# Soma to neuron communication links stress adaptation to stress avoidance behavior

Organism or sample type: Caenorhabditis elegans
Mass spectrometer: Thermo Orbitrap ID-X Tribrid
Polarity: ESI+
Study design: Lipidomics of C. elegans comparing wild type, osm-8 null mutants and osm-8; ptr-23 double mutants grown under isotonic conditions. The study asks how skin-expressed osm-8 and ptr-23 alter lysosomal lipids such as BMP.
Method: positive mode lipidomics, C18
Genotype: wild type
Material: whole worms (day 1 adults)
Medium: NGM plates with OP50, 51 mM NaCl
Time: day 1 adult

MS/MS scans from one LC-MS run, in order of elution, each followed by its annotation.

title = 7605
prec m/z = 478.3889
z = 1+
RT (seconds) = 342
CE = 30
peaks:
* 59.060 -> 5,
* 88.112 -> 100 C5H14N+,
* 148.061 -> 4,
* 365.396 -> 4
Ion formula C29H52NO4+; adduct and structure open. Confidence 0.91.

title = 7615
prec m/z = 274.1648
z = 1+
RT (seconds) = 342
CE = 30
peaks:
* 113.060 -> 40 C6H9O2+,
* 193.122 -> 65 C12H17O2+ loss of CH7NO3,
* 211.133 -> 54 C12H19O3+ loss of CH5NO2,
* 211.890 -> 39,
* 221.116 -> 70 C13H17O3+ loss of 2 H2O + NH3,
* 239.127 -> 100 C13H19O4+ loss of H2O + NH3
Ion C13H24NO5+, likely [M+NH4]+ of C13H20O5; structure open. Confidence 0.98.

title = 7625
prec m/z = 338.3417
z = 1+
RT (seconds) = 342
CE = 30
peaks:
* 123.080 -> 13 C8H11O+,
* 239.991 -> 9,
* 256.264 -> 42 C16H34NO+ loss of C6H10,
* 286.822 -> 9,
* 338.341 -> 100 C22H44NO+ (precursor)
Ion formula C22H44NO+; adduct and structure open. Confidence 0.96.

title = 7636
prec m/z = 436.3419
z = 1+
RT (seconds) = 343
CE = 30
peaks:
* 57.070 -> 9 C4H9+,
* 59.060 -> 3,
* 71.085 -> 16 C5H11+,
* 74.096 -> 3,
* 88.112 -> 3,
* 97.065 -> 3,
* 99.044 -> 4,
* 113.059 -> 3,
* 113.132 -> 2,
* 115.075 -> 2,
* 123.080 -> 3,
* 149.023 -> 100 C8H5O3+,
* 167.034 -> 22 C8H7O4+
Ion C26H46NO4+, likely [M+NH4]+ of C26H42O4; structure open. Confidence 0.97.

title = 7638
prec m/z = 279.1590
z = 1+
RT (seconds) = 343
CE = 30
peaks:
* 57.070 -> 7 C4H9+,
* 93.962 -> 6,
* 125.031 -> 5,
* 131.949 -> 5,
* 149.023 -> 100 C8H5O3+,
* 238.729 -> 5
Ion C16H23O4+, likely [M+H]+ of C16H22O4; structure open. Confidence 0.95.
Candidates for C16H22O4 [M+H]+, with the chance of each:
- Dibutyl phthalate, CCCCOC(=O)c1ccccc1C(=O)OCCCC (30%)
- Diisobutyl phthalate, CC(C)COC(=O)c1ccccc1C(=O)OCC(C)C (12%)
- something else (58%)

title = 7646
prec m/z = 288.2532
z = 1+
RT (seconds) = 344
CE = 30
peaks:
* 74.105 -> 16,
* 88.076 -> 58 C4H10NO+,
* 97.065 -> 18 C6H9O+,
* 97.928 -> 14,
* 99.044 -> 19 C5H7O2+,
* 106.086 -> 100 C4H12NO2+,
* 120.161 -> 15,
* 227.201 -> 22 C14H27O2+ loss of C2H7NO
Lauryl diethanolamide, CCCCCCCCCCCC(=O)N(CCO)CCO or a close isomer (C16H33NO3, [M+H]+). Confidence 0.95.
Candidates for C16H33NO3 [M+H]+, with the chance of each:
- Lauryl diethanolamide, CCCCCCCCCCCC(=O)N(CCO)CCO (15%)
- something else (85%)

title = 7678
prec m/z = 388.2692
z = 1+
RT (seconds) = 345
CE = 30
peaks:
* 88.112 -> 100 C5H14N+,
* 99.044 -> 19 C5H7O2+,
* 123.080 -> 18 C8H11O+,
* 129.054 -> 19 C6H9O3+,
* 129.870 -> 17,
* 331.811 -> 17
Ion formula C20H38NO6+; adduct and structure open. Confidence 0.98.

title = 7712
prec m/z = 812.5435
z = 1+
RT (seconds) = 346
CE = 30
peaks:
* 86.096 -> 4,
* 125.000 -> 3,
* 184.073 -> 100 C5H15NO4P+,
* 185.077 -> 2
Ion formula C44H79NO10P+; adduct and structure open. Confidence 0.97.
